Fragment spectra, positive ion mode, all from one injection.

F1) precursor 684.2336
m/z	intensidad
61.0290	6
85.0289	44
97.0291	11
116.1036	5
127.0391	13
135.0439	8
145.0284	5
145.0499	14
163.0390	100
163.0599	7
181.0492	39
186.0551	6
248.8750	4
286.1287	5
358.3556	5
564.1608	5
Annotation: C27H42NO19+; most likely C27H38O19 as [M+NH4]+. No structure assigned. Estimated probability 0.97. CE 27.5.
Fragment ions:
61.0290 C2H5O2+
85.0289 C4H5O2+
97.0291 C5H5O2+
127.0391 C6H7O3+
135.0439 C8H7O2+
145.0284 C9H5O2+
145.0499 C6H9O4+
163.0390 C9H7O3+
163.0599 C6H11O5+
181.0492 C9H9O4+
186.0551 C11H8NO2+
286.1287 C13H20NO6+

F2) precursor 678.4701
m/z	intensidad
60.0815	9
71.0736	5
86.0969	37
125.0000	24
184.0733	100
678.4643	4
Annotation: Ion formula C35H69NO9P+; adduct and structure open. Likely class: Glycerophospholipids. Estimated probability 0.98. CE 27.5.
Fragment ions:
60.0815 C3H10N+
86.0969 C5H12N+
125.0000 C2H6O4P+
184.0733 C5H15NO4P+
678.4643 C35H69NO9P+ precursor

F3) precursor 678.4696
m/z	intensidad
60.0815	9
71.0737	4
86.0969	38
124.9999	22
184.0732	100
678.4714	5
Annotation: Ion formula C35H69NO9P+; adduct and structure open. Likely class: Glycerophospholipids. Estimated probability 0.98. CE 27.5.
Fragment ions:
60.0815 C3H10N+
86.0969 C5H12N+
124.9999 C2H6O4P+
184.0732 C5H15NO4P+
678.4714 C35H69NO9P+ precursor

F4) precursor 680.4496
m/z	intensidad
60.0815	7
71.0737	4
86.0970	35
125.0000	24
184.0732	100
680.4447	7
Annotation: Ion formula C34H67NO10P+; adduct and structure open. Likely class: Glycerophospholipids. Estimated probability 0.99. CE 27.5.
Fragment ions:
60.0815 C3H10N+
86.0970 C5H12N+
125.0000 C2H6O4P+
184.0732 C5H15NO4P+
680.4447 C34H67NO10P+ precursor

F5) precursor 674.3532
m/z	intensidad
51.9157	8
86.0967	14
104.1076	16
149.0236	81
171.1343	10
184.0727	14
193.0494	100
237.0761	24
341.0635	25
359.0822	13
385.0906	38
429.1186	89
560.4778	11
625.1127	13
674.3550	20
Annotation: Ion formula C36H52NO11+; adduct and structure open. Estimated probability 0.98. CE 27.5.
Fragment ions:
86.0967 C5H12N+
104.1076 C5H14NO+
149.0236 C8H5O3+
184.0727 C9H12O4+•
193.0494 C10H9O4+
237.0761 C12H13O5+
429.1186 C22H21O9+
674.3550 C36H52NO11+ precursor

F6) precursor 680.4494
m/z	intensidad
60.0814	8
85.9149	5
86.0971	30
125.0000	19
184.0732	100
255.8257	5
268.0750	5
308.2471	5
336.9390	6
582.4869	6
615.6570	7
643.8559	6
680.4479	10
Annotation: Ion formula C34H67NO10P+; adduct and structure open. Likely class: Glycerophospholipids. Estimated probability 0.99. CE 27.5.
Fragment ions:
60.0814 C3H10N+
86.0971 C5H12N+
125.0000 C2H6O4P+
184.0732 C5H15NO4P+
680.4479 C34H67NO10P+ precursor

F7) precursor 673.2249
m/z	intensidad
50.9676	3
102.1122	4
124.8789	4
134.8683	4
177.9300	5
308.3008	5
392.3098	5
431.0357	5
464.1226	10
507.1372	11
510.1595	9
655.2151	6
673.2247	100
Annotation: Best formula C35H40BrF3N2O3 as [M+H]+; not identified further. CE 27.5.
Fragment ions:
431.0357 C18H17BrF3NO3+•
507.1372 C29H28BrF2N+•
510.1595 C26H33BrF2O3+•
655.2151 C35H39BrF3N2O2+ (loss of H2O)
673.2247 C35H41BrF3N2O3+ precursor

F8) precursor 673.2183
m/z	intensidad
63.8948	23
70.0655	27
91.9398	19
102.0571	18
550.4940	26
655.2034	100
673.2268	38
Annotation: Unknown. CE 27.5.

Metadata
Organism listed for the study: Physcomitrium patens
MS platform: Q Exactive
Study: Reference metabolome of Physcomitrium patens, several tissues, redundant spectra removed
